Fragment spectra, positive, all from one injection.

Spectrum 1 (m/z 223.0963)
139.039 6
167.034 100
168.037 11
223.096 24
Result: Ion C12H15O4+, likely [M+H]+ of C12H14O4; structure open. tR 5.5 min.
Assigned peaks: m/z 139.039 C7H7O3+ loss of C5H8O; m/z 167.034 C8H7O4+ loss of C4H8; m/z 223.096 precursor

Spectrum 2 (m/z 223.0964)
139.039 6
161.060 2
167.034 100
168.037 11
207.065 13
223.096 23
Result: Composition C12H15O4+; not identified further. May be an in-source fragment. tR 5.4 min.
Assigned peaks: m/z 139.039 C7H7O3+ loss of C5H8O; m/z 167.034 C8H7O4+ loss of C4H8; m/z 207.065 C11H11O4+ loss of CH4; m/z 223.096 precursor

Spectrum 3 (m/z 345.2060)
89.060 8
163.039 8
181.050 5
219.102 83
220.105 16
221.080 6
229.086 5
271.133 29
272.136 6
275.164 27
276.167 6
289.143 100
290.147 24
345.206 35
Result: Ion C21H29O4+, likely [M+H]+ of C21H28O4; structure open. tR 5.7 min.
Assigned peaks: m/z 163.039 C9H7O3+; m/z 181.050 C9H9O4+; m/z 219.102 C13H15O3+; m/z 221.080 C12H13O4+; m/z 229.086 C14H13O3+; m/z 271.133 C17H19O3+ loss of C4H10O; m/z 275.164 C17H23O3+ loss of C4H6O; m/z 289.143 C17H21O4+ loss of C4H8; m/z 345.206 precursor
Possible structures for C21H28O4 [M+H]+ (probability): CC(C)=CCC1(C)C(O)=C(C(=O)C(C)C)C(=O)C2=C1OC(C)(C)C=C2, p=0.19; other, p=0.81

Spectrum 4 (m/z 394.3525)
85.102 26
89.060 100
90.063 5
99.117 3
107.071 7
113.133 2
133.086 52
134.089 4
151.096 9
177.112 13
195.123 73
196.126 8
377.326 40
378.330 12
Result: Ion C21H48NO5+, likely [M+NH4]+ of C21H44O5; structure open. Class: Organooxygen compounds. tR 5.6 min.
Assigned peaks: m/z 85.102 C6H13+; m/z 107.071 C4H11O3+; m/z 151.096 C6H15O4+; m/z 195.123 C8H19O5+; m/z 377.326 C21H45O5+ loss of NH3
Possible structures for C21H44O5 [M+NH4]+ (probability): 2-[2-[2-(2-tridecoxyethoxy)ethoxy]ethoxy]ethanol, CCCCCCCCCCCCCOCCOCCOCCOCCO, p=0.30; 2-[2-[2-[2-(11-methyldodecoxy)ethoxy]ethoxy]ethoxy]ethanol, CC(C)CCCCCCCCCCOCCOCCOCCOCCO, p=0.05; other, p=0.65

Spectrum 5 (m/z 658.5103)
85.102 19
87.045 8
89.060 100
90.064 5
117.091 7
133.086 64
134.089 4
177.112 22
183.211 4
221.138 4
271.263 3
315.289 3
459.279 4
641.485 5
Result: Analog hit: Polidocanol | CCCCCCCCCCCCOCCOCCOCCOCCOCCOCCOCCOCCOCCO | [M+NH4]+ | delta +58.0419 | +C3H6O. Ion C33H72NO11+, neutral C33H68O11. The scaffold is a hypothesis. tR 5.6 min.
Assigned peaks: m/z 85.102 C6H13+; m/z 87.045 C4H7O2+; m/z 89.060 C4H9O2+; m/z 117.091 C6H13O2+; m/z 177.112 C8H17O4+; m/z 221.138 C10H21O5+; m/z 271.263 C17H35O2+; m/z 315.289 C19H39O3+; m/z 641.485 C33H69O11+ loss of NH3

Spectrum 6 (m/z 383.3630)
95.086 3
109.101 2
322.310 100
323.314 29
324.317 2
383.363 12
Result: Ion C23H47N2O2+, likely [M+H]+ of C23H46N2O2; structure open. tR 5.4 min.
Assigned peaks: m/z 322.310 C21H40NO+ loss of C2H7NO; m/z 383.363 precursor
Possible structures for C23H46N2O2 [M+H]+ (probability): CCCCCCCCC=CCCCCCCCC(=O)NCCC[N+](C)(C)[O-], p=0.34; other, p=0.66

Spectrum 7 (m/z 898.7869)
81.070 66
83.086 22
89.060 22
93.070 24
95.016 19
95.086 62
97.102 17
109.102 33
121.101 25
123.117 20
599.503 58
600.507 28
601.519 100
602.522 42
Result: Level 3: TG 54:5 | C57H100O6 | [M+NH4]+. tR 6.1 min.
Assigned peaks: m/z 81.070 C6H9+; m/z 83.086 C6H11+; m/z 93.070 C7H9+; m/z 95.086 C7H11+; m/z 97.102 C7H13+; m/z 109.102 C8H13+; m/z 123.117 C9H15+; m/z 599.503 C39H67O4+; m/z 601.519 C39H69O4+

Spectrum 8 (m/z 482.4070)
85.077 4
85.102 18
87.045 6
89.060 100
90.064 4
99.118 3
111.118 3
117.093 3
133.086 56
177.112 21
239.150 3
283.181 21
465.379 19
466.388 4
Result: Ion C25H56NO7+, likely [M+NH4]+ of C25H52O7; structure open. tR 6.1 min.
Assigned peaks: m/z 85.102 C6H13+; m/z 465.379 C25H53O7+ loss of NH3
Possible structures for C25H52O7 [M+NH4]+ (probability): CCCCCCCCCCCCCOCCOCCOCCOCCOCCOCCO, p=0.30; CC(C)CCCCCCCCCCOCCOCCOCCOCCOCCOCCO, p=0.12; other, p=0.58

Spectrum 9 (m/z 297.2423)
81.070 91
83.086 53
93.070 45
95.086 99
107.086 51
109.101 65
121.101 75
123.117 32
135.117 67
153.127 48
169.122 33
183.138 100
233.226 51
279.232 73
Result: Composition C18H33O3+; not identified further. tR 5.4 min.
Assigned peaks: m/z 81.070 C6H9+; m/z 83.086 C6H11+; m/z 93.070 C7H9+; m/z 95.086 C7H11+; m/z 107.086 C8H11+; m/z 109.101 C8H13+; m/z 123.117 C9H15+; m/z 135.117 C10H15+; m/z 153.127 C10H17O+; m/z 169.122 C10H17O2+; m/z 183.138 C11H19O2+; m/z 233.226 C17H29+ loss of CH2O2 + H2O; m/z 279.232 C18H31O2+ loss of H2O

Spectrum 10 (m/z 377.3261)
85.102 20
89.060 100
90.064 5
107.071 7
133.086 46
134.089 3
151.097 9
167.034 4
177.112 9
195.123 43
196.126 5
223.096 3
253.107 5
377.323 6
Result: Composition C21H45O5+; not identified further. tR 5.7 min.
Assigned peaks: m/z 85.102 C6H13+; m/z 107.071 C4H11O3+; m/z 151.097 C6H15O4+; m/z 195.123 C8H19O5+; m/z 377.323 precursor

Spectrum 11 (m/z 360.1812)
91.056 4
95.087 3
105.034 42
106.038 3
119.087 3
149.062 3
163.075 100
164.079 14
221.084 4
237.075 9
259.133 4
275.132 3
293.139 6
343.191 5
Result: Composition C20H26NO5+; not identified further. This ion alone may not settle the call. tR 6.1 min.
Assigned peaks: m/z 105.034 C7H5O+; m/z 163.075 C10H11O2+; m/z 237.075 C12H13O5+; m/z 259.133 C16H19O3+; m/z 293.139 C16H21O5+ loss of C4H5N

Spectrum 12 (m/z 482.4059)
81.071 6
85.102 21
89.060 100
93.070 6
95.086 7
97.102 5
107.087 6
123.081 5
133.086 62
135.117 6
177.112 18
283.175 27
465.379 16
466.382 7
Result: Ion C25H56NO7+, likely [M+NH4]+ of C25H52O7; structure open. tR 5.7 min.
Assigned peaks: m/z 81.071 C6H9+; m/z 85.102 C6H13+; m/z 93.070 C7H9+; m/z 95.086 C7H11+; m/z 97.102 C7H13+; m/z 135.117 C10H15+; m/z 283.175 C12H27O7+; m/z 465.379 C25H53O7+ loss of NH3
Possible structures for C25H52O7 [M+NH4]+ (probability): CCCCCCCCCCCCCOCCOCCOCCOCCOCCOCCO, p=0.30; CC(C)CCCCCCCCCCOCCOCCOCCOCCOCCOCCO, p=0.09; other, p=0.61

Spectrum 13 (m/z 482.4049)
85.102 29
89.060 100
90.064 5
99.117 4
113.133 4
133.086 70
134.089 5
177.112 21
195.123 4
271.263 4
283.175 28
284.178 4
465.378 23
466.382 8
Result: Ion C25H56NO7+, likely [M+NH4]+ of C25H52O7; structure open. tR 5.5 min.
Assigned peaks: m/z 85.102 C6H13+; m/z 99.117 C7H15+; m/z 195.123 C8H19O5+; m/z 283.175 C12H27O7+; m/z 465.378 C25H53O7+ loss of NH3
Possible structures for C25H52O7 [M+NH4]+ (probability): CCCCCCCCCCCCCOCCOCCOCCOCCOCCOCCO, p=0.30; CC(C)CCCCCCCCCCOCCOCCOCCOCCOCCOCCO, p=0.09; other, p=0.61

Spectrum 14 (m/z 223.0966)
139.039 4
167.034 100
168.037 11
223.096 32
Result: Composition C12H15O4+; not identified further. tR 5.3 min.
Assigned peaks: m/z 139.039 C7H7O3+ loss of C5H8O; m/z 167.034 C8H7O4+ loss of C4H8; m/z 223.096 precursor

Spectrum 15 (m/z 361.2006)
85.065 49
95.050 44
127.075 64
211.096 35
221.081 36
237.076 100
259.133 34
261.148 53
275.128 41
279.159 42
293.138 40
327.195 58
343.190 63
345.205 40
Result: Composition C21H29O5+; not identified further. tR 5.2 min.
Assigned peaks: m/z 85.065 C5H9O+; m/z 95.050 C6H7O+; m/z 127.075 C7H11O2+; m/z 211.096 C11H15O4+; m/z 221.081 C12H13O4+; m/z 237.076 C12H13O5+; m/z 259.133 C16H19O3+; m/z 261.148 C16H21O3+; m/z 275.128 C16H19O4+ loss of C5H10O; m/z 279.159 C16H23O4+ loss of C5H6O; m/z 293.138 C16H21O5+ loss of C5H8; m/z 343.190 C21H27O4+ loss of H2O

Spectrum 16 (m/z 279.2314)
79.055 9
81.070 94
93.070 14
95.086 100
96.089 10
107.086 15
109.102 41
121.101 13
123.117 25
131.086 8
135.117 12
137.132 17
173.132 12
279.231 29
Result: Composition C18H31O2+; not identified further. tR 5.2 min.
Assigned peaks: m/z 79.055 C6H7+; m/z 81.070 C6H9+; m/z 93.070 C7H9+; m/z 95.086 C7H11+; m/z 107.086 C8H11+; m/z 109.102 C8H13+; m/z 123.117 C9H15+; m/z 131.086 C10H11+; m/z 135.117 C10H15+; m/z 137.132 C10H17+; m/z 279.231 precursor

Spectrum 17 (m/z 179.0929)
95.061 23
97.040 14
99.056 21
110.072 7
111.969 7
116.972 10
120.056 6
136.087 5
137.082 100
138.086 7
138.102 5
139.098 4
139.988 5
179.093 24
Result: Composition C8H11N4O+; not identified further. tR 6.1 min.
Assigned peaks: m/z 95.061 C5H7N2+ loss of C3H4N2O; m/z 97.040 C4H5N2O+ loss of C4H6N2; m/z 99.056 C4H7N2O+ loss of C4H4N2; m/z 110.072 C5H8N3+ loss of C3H3NO; m/z 120.056 C6H6N3+ loss of C2H5NO; m/z 136.087 C7H10N3+ loss of HNCO; m/z 137.082 C6H9N4+ loss of C2H2O; m/z 179.093 precursor

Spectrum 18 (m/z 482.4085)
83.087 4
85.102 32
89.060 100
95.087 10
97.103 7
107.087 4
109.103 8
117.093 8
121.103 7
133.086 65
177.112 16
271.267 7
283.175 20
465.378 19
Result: Ion C25H56NO7+, likely [M+NH4]+ of C25H52O7; structure open. Class: Organooxygen compounds. tR 6.0 min.
Assigned peaks: m/z 83.087 C6H11+; m/z 85.102 C6H13+; m/z 283.175 C12H27O7+; m/z 465.378 C25H53O7+ loss of NH3
Possible structures for C25H52O7 [M+NH4]+ (probability): CCCCCCCCCCCCCOCCOCCOCCOCCOCCOCCO, p=0.30; CC(C)CCCCCCCCCCOCCOCCOCCOCCOCCOCCO, p=0.09; other, p=0.61

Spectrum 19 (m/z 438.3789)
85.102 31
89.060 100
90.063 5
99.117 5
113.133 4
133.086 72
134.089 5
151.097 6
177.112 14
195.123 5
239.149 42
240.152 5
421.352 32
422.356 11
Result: Ion C23H52NO6+, likely [M+NH4]+ of C23H48O6; structure open. tR 5.6 min.
Assigned peaks: m/z 85.102 C6H13+; m/z 99.117 C7H15+; m/z 151.097 C6H15O4+; m/z 195.123 C8H19O5+; m/z 239.149 C10H23O6+; m/z 421.352 C23H49O6+ loss of NH3
Possible structures for C23H48O6 [M+NH4]+ (probability): 2-[2-[2-[2-(2-tridecoxyethoxy)ethoxy]ethoxy]ethoxy]ethanol, CCCCCCCCCCCCCOCCOCCOCCOCCOCCO, p=0.30; other, p=0.70

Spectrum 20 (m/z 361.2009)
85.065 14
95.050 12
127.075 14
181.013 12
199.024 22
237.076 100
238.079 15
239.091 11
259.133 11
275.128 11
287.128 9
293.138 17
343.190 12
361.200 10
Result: Composition C21H29O5+; not identified further. tR 5.1 min.
Assigned peaks: m/z 85.065 C5H9O+; m/z 95.050 C6H7O+; m/z 127.075 C7H11O2+; m/z 181.013 C8H5O5+; m/z 237.076 C12H13O5+; m/z 239.091 C12H15O5+; m/z 259.133 C16H19O3+; m/z 275.128 C16H19O4+ loss of C5H10O; m/z 287.128 C17H19O4+ loss of C4H10O; m/z 293.138 C16H21O5+ loss of C5H8; m/z 343.190 C21H27O4+ loss of H2O; m/z 361.200 precursor

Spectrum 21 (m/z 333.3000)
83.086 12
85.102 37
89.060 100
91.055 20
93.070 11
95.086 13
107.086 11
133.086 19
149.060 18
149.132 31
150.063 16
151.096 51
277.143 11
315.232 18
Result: Ion C19H41O4+, likely [M+H]+ of C19H40O4; structure open. tR 5.7 min.
Assigned peaks: m/z 83.086 C6H11+; m/z 85.102 C6H13+; m/z 91.055 C7H7+; m/z 93.070 C7H9+; m/z 95.086 C7H11+; m/z 107.086 C8H11+; m/z 149.132 C11H17+; m/z 151.096 C6H15O4+
Possible structures for C19H40O4 [M+H]+ (probability): 2-[2-(2-tridecoxyethoxy)ethoxy]ethanol, CCCCCCCCCCCCCOCCOCCOCCO, p=0.44; 2-[2-[2-(11-methyldodecoxy)ethoxy]ethoxy]ethanol, CC(C)CCCCCCCCCCOCCOCCOCCO, p=0.07; CCC(C)CCCCCCCCCOCCOCCOCCO (in silico), p=0.03; other, p=0.46

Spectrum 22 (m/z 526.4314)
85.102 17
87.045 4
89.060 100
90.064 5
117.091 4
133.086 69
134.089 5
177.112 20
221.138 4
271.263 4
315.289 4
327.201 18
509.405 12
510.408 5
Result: Ion C27H60NO8+, likely [M+NH4]+ of C27H56O8; structure open. Class: Organooxygen compounds. tR 5.6 min.
Assigned peaks: m/z 85.102 C6H13+; m/z 327.201 C14H31O8+; m/z 509.405 C27H57O8+ loss of NH3
Possible structures for C27H56O8 [M+NH4]+ (probability): CCCCCCCCCCCCCOCCOCCOCCOCCOCCOCCOCCO, p=0.19; CCCCCCCCCCCC(C)OCCOCCOCCOCCOCCOCCOCCO (in silico), p=0.10; other, p=0.71

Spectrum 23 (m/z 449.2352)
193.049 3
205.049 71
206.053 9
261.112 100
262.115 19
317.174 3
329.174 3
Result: Unassigned. tR 5.1 min.

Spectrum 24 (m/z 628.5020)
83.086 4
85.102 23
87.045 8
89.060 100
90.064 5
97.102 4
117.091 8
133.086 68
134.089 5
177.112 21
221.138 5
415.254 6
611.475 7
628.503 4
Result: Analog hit: Polidocanol | CCCCCCCCCCCCOCCOCCOCCOCCOCCOCCOCCOCCOCCO | [M+NH4]+ | delta +28.0313 | +C2H4. That gives C32H66O10 ([M+NH4]+). Likely change: C2H4 more (chain two carbons longer, or two methyls). Treat the relationship as a lead only. tR 5.7 min.
Assigned peaks: m/z 83.086 C6H11+; m/z 85.102 C6H13+; m/z 87.045 C4H7O2+; m/z 89.060 C4H9O2+; m/z 97.102 C7H13+; m/z 117.091 C6H13O2+; m/z 177.112 C8H17O4+; m/z 221.138 C10H21O5+; m/z 415.254 C18H39O10+; m/z 611.475 C32H67O10+ loss of NH3; m/z 628.503 precursor

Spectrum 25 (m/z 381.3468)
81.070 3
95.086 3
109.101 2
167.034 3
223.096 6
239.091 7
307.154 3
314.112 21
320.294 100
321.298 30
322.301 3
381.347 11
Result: No confident match or formula. tR 5.2 min.

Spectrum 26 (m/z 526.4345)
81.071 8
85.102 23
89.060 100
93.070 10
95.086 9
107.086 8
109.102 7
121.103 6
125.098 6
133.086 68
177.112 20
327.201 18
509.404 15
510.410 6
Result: Ion C27H60NO8+, likely [M+NH4]+ of C27H56O8; structure open. tR 5.7 min.
Assigned peaks: m/z 81.071 C6H9+; m/z 85.102 C6H13+; m/z 93.070 C7H9+; m/z 95.086 C7H11+; m/z 107.086 C8H11+; m/z 109.102 C8H13+; m/z 327.201 C14H31O8+; m/z 509.404 C27H57O8+ loss of NH3
Possible structures for C27H56O8 [M+NH4]+ (probability): CCCCCCCCCCCCCOCCOCCOCCOCCOCCOCCOCCO, p=0.30; CC(C)CCCCCCCCCCOCCOCCOCCOCCOCCOCCOCCO, p=0.16; other, p=0.54

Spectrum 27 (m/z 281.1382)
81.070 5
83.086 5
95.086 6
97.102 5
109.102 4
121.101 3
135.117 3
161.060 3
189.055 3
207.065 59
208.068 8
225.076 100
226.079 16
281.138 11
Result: Ion C15H21O5+, likely [M+H]+ of C15H20O5; structure open. tR 5.5 min.
Assigned peaks: m/z 81.070 C6H9+; m/z 83.086 C6H11+; m/z 95.086 C7H11+; m/z 97.102 C7H13+; m/z 109.102 C8H13+; m/z 207.065 C11H11O4+ loss of C4H10O; m/z 225.076 C11H13O5+ loss of C4H8; m/z 281.138 precursor

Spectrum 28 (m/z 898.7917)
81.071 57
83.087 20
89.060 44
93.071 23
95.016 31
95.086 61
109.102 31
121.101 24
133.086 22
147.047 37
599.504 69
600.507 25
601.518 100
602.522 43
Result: Best ion formula, uncertain: C57H104NO6+. tR 6.0 min.
Assigned peaks: m/z 81.071 C6H9+; m/z 95.086 C7H11+; m/z 109.102 C8H13+; m/z 599.504 C39H67O4+; m/z 601.518 C39H69O4+

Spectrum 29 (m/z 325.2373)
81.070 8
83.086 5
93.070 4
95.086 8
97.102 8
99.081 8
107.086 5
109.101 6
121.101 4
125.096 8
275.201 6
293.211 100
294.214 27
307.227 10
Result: Ion C19H33O4+, likely [M+H]+ of C19H32O4; structure open. tR 5.5 min.
Assigned peaks: m/z 81.070 C6H9+; m/z 83.086 C6H11+; m/z 93.070 C7H9+; m/z 95.086 C7H11+; m/z 97.102 C7H13+; m/z 99.081 C6H11O+; m/z 107.086 C8H11+; m/z 109.101 C8H13+; m/z 275.201 C18H27O2+ loss of CH6O2; m/z 293.211 C18H29O3+ loss of CH4O; m/z 307.227 C19H31O3+ loss of H2O

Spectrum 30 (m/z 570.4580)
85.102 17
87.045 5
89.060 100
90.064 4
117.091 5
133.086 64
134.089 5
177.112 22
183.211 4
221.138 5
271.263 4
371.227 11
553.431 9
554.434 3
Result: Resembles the [M+NH4]+ spectrum of Polidocanol (CCCCCCCCCCCCOCCOCCOCCOCCOCCOCCOCCOCCOCCO, m/z 600.4681); the precursor differs by -CH2O. Ion C29H64NO9+, neutral C29H60O9. The formula is firmer than the structure. tR 5.7 min.
Assigned peaks: m/z 85.102 C6H13+; m/z 87.045 C4H7O2+; m/z 89.060 C4H9O2+; m/z 117.091 C6H13O2+; m/z 177.112 C8H17O4+; m/z 183.211 C13H27+; m/z 221.138 C10H21O5+; m/z 271.263 C17H35O2+; m/z 371.227 C16H35O9+; m/z 553.431 C29H61O9+ loss of NH3

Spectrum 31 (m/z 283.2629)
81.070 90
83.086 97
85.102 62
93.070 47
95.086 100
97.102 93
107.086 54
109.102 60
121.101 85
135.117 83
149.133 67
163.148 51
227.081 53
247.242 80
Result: Level 3: C18H34O2 | [M+H]+ | FA 18:1 or isomer. tR 5.5 min.
Assigned peaks: m/z 95.086 C7H11+; m/z 97.102 C7H13+; m/z 107.086 C8H11+; m/z 109.102 C8H13+; m/z 135.117 C10H15+; m/z 149.133 C11H17+; m/z 247.242 C18H31+ loss of 2 H2O

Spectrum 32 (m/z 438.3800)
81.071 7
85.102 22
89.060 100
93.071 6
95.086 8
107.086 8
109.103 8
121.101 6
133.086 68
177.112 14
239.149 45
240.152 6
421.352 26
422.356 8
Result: Ion C23H52NO6+, likely [M+NH4]+ of C23H48O6; structure open. Class: Organooxygen compounds. tR 5.7 min.
Assigned peaks: m/z 81.071 C6H9+; m/z 85.102 C6H13+; m/z 95.086 C7H11+; m/z 107.086 C8H11+; m/z 239.149 C10H23O6+; m/z 421.352 C23H49O6+ loss of NH3
Possible structures for C23H48O6 [M+NH4]+ (probability): 2-[2-[2-[2-(2-tridecoxyethoxy)ethoxy]ethoxy]ethoxy]ethanol, CCCCCCCCCCCCCOCCOCCOCCOCCOCCO, p=0.30; other, p=0.70

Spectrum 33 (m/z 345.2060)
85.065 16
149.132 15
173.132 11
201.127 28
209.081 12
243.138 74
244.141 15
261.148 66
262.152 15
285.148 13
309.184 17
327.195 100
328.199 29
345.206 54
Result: Composition C21H29O4+; not identified further. tR 5.2 min.
Assigned peaks: m/z 85.065 C5H9O+; m/z 149.132 C11H17+; m/z 173.132 C13H17+; m/z 201.127 C14H17O+; m/z 209.081 C11H13O4+; m/z 243.138 C16H19O2+; m/z 261.148 C16H21O3+ loss of C5H8O; m/z 285.148 C18H21O3+ loss of C3H8O; m/z 309.184 C21H25O2+ loss of 2 H2O; m/z 327.195 C21H27O3+ loss of H2O; m/z 345.206 precursor

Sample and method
Listed for the study as a whole: Homo sapiens, environmental samples
Instrument: Orbitrap (Q-Exactive)
Study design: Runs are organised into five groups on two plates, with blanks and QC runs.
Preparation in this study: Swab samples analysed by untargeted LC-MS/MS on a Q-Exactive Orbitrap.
Material: swab
